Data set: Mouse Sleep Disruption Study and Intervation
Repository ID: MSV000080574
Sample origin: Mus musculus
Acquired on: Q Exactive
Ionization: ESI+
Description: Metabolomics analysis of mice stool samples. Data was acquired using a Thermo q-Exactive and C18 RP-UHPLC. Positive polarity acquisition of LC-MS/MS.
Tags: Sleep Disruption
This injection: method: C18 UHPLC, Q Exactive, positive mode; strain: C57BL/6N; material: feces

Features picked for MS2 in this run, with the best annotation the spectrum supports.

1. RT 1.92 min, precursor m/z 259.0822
70.065 1
72.081 1
84.081 2
84.960 1
86.096 3
116.071 1
170.072 1 C10H8N3+
188.082 11 C10H10N3O+
214.062 1
216.078 2
232.071 11 C11H10N3O3+
234.930 1
234.953 1
259.082 100 precursor
Annotation: Likely formula C12H10N4O3 ([M+H]+, ion C12H11N4O3+). (p = 0.95).
Candidates for C12H10N4O3 [M+H]+, with the chance of each: 8-methoxy-7-methyl-1H-benzo[g]pteridine-2,4-dione, COc1cc2nc3[nH]c(=O)[nH]c(=O)c3nc2cc1C: 9%; 11-hydroxylumichrome, Cc1cc2nc3[nH]c(=O)[nH]c(=O)c3nc2cc1CO: 7%; something else: 84%

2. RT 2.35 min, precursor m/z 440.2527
70.065 53 C4H8N+
72.081 76 C4H10N+
84.081 28 C5H10N+
86.096 75 C5H12N+
107.049 13 C7H7O+
116.070 38 C5H10NO2+
120.081 33 C8H10N+
136.076 15 C8H10NO+
147.044 95 C9H7O2+
204.103 13 C12H14NO2+
206.117 100 C12H16NO2+
277.190 15 C16H25N2O2+
294.217 59 C16H28N3O2+
440.258 46 precursor
Annotation: Likely formula C25H33N3O4 ([M+H]+, ion C25H34N3O4+). (p = 0.90).
Candidates for C25H33N3O4 [M+H]+, with the chance of each: O=C(C=Cc1ccc(O)cc1)NCCCCNCCCNC(=O)CCc1ccc(O)cc1 (in silico): 6%; NCCCCN(CCCNC(=O)CCc1ccc(O)cc1)C(=O)C=Cc1ccc(O)cc1 (in silico): 4%; something else: 90%

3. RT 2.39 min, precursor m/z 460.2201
70.065 17 C4H8N+
72.081 12 C4H10N+
84.044 4 C4H6NO+
84.081 3 C5H10N+
86.096 34 C5H12N+
116.070 3 C5H10NO2+
118.086 10 C5H12NO2+
120.081 6 C8H10N+
136.075 2 C8H10NO+
169.027 2 C9H6NaO2+
187.145 3 C9H19N2O2+
201.123 3 C9H17N2O3+
314.183 6 C16H25N3NaO2+
460.220 100 precursor
Annotation: Likely formula C25H31N3O4 ([M+Na]+, ion C25H31N3NaO4+). This ion alone may not settle the call. (p = 0.90)

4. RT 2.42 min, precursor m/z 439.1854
72.081 52 C4H10N+
86.060 13 C4H8NO+
86.096 38 C5H12N+
132.065 30 C5H10NO3+
147.044 28 C9H7O2+
201.054 100 C12H9O3+
202.057 14
204.102 25 C12H14NO2+
245.149 29
256.060 73 C14H10NO4+
298.107 22 C17H16NO4+
323.091 46 C19H15O5+
422.159 37 C24H24NO6+
439.186 79 precursor
Annotation: Best ion formula, uncertain: C24H27N2O6+. (p = 0.88)

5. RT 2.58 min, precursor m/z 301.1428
86.096 14
107.049 100 C7H7O+
118.123 10
121.065 12 C8H9O+
123.044 89 C7H7O2+
133.065 23 C9H9O+
135.081 11 C9H11O+
137.060 12 C8H9O2+
147.081 17 C10H11O+
149.060 51 C9H9O2+
159.081 34 C11H11O+
163.075 21 C10H11O2+
175.075 37 C11H11O2+
283.132 54 C18H19O3+
Annotation: Formula only (level 4): ion C18H21O4+; adduct uncertain.

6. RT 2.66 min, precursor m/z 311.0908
107.049 33 C7H7O+
121.028 8 C7H5O2+
124.075 8
145.065 13 C10H9O+
219.081 7 C16H11O+
221.096 12 C16H13O+
228.047 11
237.089 13
247.075 100 C17H11O2+
248.078 21
249.090 22 C17H13O2+
265.085 40 C17H13O3+
293.080 17 C18H13O4+
311.090 84 precursor
Annotation: Likely formula C18H14O5 ([M+H]+, ion C18H15O5+). (p = 0.93)

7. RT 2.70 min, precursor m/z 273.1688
67.055 29 C5H7+
81.070 43 C6H9+
84.960 23
93.070 24 C7H9+
95.086 53 C7H11+
131.086 29 C10H11+
135.080 24 C9H11O+
173.132 100 C13H17+
191.143 65 C13H19O+
209.153 87 C13H21O2+
219.138 37 C14H19O2+
232.928 74
237.148 27 C14H21O3+
255.158 40 C14H23O4+
Annotation: Likely formula C14H24O5 ([M+H]+, ion C14H25O5+). (p = 0.95)

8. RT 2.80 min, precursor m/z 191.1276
57.034 4
73.065 98 C4H9O+
74.068 6
101.060 100 C5H9O2+
102.063 6
105.963 6
116.966 6
128.019 7
131.107 3
133.065 7
139.982 10
146.060 7
162.055 5
167.977 20
Annotation: Likely formula C9H18O4 ([M+H]+, ion C9H19O4+). (p = 0.92).
Candidates for C9H18O4 [M+H]+, with the chance of each: 1-(1-methoxypropan-2-yloxy)propan-2-yl acetate, COCC(C)OCC(C)OC(C)=O: 35%; something else: 65%

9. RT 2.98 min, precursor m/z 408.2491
70.065 100 C4H8N+
72.081 3
80.948 3
81.070 2
86.096 9 C5H12N+
100.075 6 C5H10NO+
137.060 2
162.055 5 C9H8NO2+
168.138 49 C10H18NO+
196.133 59 C11H18NO2+
197.136 7
213.124 11 C10H17N2O3+
293.185 3
331.128 10
Annotation: Likely formula C21H33N3O5 ([M+H]+, ion C21H34N3O5+). (p = 0.97).
Candidates for C21H33N3O5 [M+H]+, with the chance of each: CC(C)CCC(=O)N1CCCC1C(=O)N1CCCC1C(=O)N1CCCC1C(=O)O (in silico): 20%; something else: 80%

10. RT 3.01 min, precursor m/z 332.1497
107.049 18 C7H7O+
121.101 8 C9H13+
123.044 8 C7H7O2+
133.065 17 C9H9O+
135.117 7 C10H15+
149.060 100 C9H9O2+
150.063 12
236.126 19
241.097 17
279.102 8 C18H15O3+
283.107 18
297.110 13 C18H17O4+
301.119 8
315.123 15 C18H19O5+
Annotation: Likely formula C18H18O5 ([M+NH4]+, ion C18H22NO5+). (p = 0.99)

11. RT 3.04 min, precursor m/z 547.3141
70.065 16 C4H8N+
72.081 5 C4H10N+
86.096 39 C5H12N+
89.059 5
110.071 5 C5H8N3+
116.071 20 C5H10NO2+
120.080 4 C8H10N+
178.086 100 C10H12NO2+
178.122 5 C11H16NO+
179.089 6
229.155 15 C11H21N2O3+
291.170 40 C16H23N2O3+
319.163 28
320.167 6
Annotation: Likely formula C28H42N4O7 ([M+H]+, ion C28H43N4O7+). (p = 0.92)

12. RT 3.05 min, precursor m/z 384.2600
59.050 77 C3H7O+
74.097 9
86.097 3
95.085 2
103.075 18 C5H11O2+
117.054 4
117.090 3
131.070 100 C6H11O3+
132.074 7
189.111 3
204.934 2
262.787 2
311.081 7
367.228 3
Annotation: Likely formula C17H34O8 ([M+NH4]+, ion C17H38NO8+). (p = 0.97)

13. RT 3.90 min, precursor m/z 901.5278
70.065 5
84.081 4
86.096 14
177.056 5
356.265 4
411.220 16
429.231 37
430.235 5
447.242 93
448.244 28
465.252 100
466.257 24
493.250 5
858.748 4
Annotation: No confident match or formula.

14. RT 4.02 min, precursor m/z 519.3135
68.959 3
84.091 3
91.926 4
109.065 4 C7H9O+
140.068 44
145.101 4 C11H13+
159.118 3
170.800 4
199.065 3
369.278 22
387.289 7
447.292 66 C21H44NaO8+
448.296 16
519.311 100 precursor
Annotation: Likely formula C24H48O10 ([M+Na]+, ion C24H48NaO10+). This ion alone may not settle the call. (p = 0.91)

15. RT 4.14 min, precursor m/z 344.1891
81.070 23 C6H9+
88.039 22 C3H6NO2+
95.086 25 C7H11+
105.034 27 C7H5O+
155.143 43 C10H19O+
163.075 35 C10H11O2+
222.185 100 C14H24NO+
223.169 33 C14H23O2+
223.189 18
239.146 92 C14H23OS+
240.149 18
240.196 18 C14H26NO2+
280.173 16 C16H26NOS+
344.189 69 precursor
Annotation: Likely formula C17H29NO4S ([M+H]+, ion C17H30NO4S+). (p = 0.82)

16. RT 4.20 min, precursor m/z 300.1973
69.070 14 C5H9+
79.055 16 C6H7+
81.070 26 C6H9+
83.086 11 C6H11+
93.070 40 C7H9+
95.086 21 C7H11+
107.085 27 C8H11+
121.101 28 C9H13+
123.117 14 C9H15+
139.075 13 C8H11O2+
163.148 100 C12H19+
164.151 13
205.158 13 C14H21O+
283.172 33 C16H27O2S+
Annotation: Ion formula C16H30NO2S+; adduct and structure open. (p = 0.93)

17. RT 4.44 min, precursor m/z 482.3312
75.027 100 C3H7S+
90.977 8
92.053 29 C3H10NS+
174.094 15 C8H16NOS+
209.133 12 C16H17+
213.164 11 C16H21+
227.179 8 C17H23+
319.241 17 C24H31+
320.245 8
337.252 30 C24H33O+
338.257 8
428.298 62 C27H42NOS+
429.301 21
446.310 13 C27H44NO2S+
Annotation: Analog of Met-CA (CSCCC(NC(=O)CCC(C)C1CCC2C3C(O)CC4CC(O)CCC4(C)C3CC(O)C12C)C(=O)O); mass difference -58.0055, -C2H2O2. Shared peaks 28, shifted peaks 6. That gives C27H47NO4S ([M+H]+). Treat the relationship as a lead only.

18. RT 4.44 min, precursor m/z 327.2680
93.070 11 C7H9+
107.085 22 C8H11+
109.101 8 C8H13+
121.101 9 C9H13+
147.116 21 C11H15+
149.132 9 C11H17+
161.133 19 C12H17+
201.164 19 C15H21+
215.180 100 C16H23+
216.182 18
287.127 9
298.131 20
309.258 27 C23H33+
327.267 83 precursor
Annotation: Ion formula C23H35O+; adduct and structure open. Likely class: Steroids and steroid derivatives. (p = 1.00)

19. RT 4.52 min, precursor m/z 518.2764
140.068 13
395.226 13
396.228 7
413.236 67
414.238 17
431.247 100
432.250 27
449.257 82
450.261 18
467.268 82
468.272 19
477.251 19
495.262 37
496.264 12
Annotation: Unknown.

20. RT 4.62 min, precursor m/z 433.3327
59.050 39 C3H7O+
81.070 44 C6H9+
95.086 36 C7H11+
107.086 35 C8H11+
109.101 26 C8H13+
119.086 100 C9H11+
121.101 25 C9H13+
135.080 33 C9H11O+
145.101 31 C11H13+
161.132 31 C12H17+
223.169 41 C14H23O2+
249.185 30 C16H25O2+
397.311 60 C27H41O2+
415.320 68 C27H43O3+
Annotation: Best ion formula, uncertain: C27H45O4+. (p = 0.81)

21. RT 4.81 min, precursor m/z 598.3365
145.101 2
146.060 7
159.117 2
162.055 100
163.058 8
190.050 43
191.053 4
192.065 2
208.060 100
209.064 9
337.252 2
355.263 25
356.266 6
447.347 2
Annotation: Unknown.

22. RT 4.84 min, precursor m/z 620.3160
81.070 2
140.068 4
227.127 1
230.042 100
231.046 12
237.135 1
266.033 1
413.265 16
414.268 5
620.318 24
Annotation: Unknown.

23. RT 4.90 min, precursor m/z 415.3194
81.070 14 C6H9+
95.086 18 C7H11+
107.086 11 C8H11+
119.085 100 C9H11+
120.089 10
121.101 11 C9H13+
135.117 11 C10H15+
147.117 9 C11H15+
149.132 9 C11H17+
161.133 12 C12H17+
215.180 11 C16H23+
357.278 9
397.308 12
415.322 26 precursor
Annotation: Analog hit: Obeticholic acid | CCC1C(O)C2C3CCC(C(C)CCC(=O)O)C3(C)CCC2C2(C)CCC(O)CC12 | [M+H-H2O]+ | delta +12.0000 | +C. (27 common, 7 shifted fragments) That gives C27H43O3+. Treat the relationship as a lead only.

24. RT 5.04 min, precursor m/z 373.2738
60.081 11
81.070 5 C6H9+
85.028 100 C4H5O2+
95.085 10 C7H11+
107.086 5 C8H11+
109.101 6 C8H13+
145.061 7
149.096 36 C10H13O+
189.128 7 C13H17O+
313.236 5
337.253 9 C24H33O+
355.263 27 C24H35O2+
356.267 8
373.273 7 precursor
Annotation: Ion formula C24H37O3+; adduct and structure open. (p = 0.92)

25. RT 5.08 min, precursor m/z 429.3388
81.070 41 C6H9+
95.085 64 C7H11+
107.086 44 C8H11+
109.101 57 C8H13+
121.101 39 C9H13+
135.117 33 C10H15+
145.101 37 C11H13+
147.117 41 C11H15+
159.117 39 C12H15+
161.133 36 C12H17+
175.112 51 C12H15O+
255.211 31 C19H27+
411.324 100 C28H43O2+
412.330 50
Annotation: Ion formula C28H45O3+; adduct and structure open. (p = 1.00)

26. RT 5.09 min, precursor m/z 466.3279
60.081 7 C3H10N+
69.070 2
81.070 6 C6H9+
86.097 45 C5H12N+
95.086 6 C7H11+
104.107 100 C5H14NO+
105.111 5
109.101 5 C8H13+
125.000 26 C2H6O4P+
181.026 19 C5H10O5P+
184.073 35 C5H15NO4P+
240.099 10 C8H19NO5P+
255.175 6 C18H23O+
466.330 60 precursor
Annotation: [M+H]+ of LPC O-15:1, C23H48NO6P. (p = 0.96)
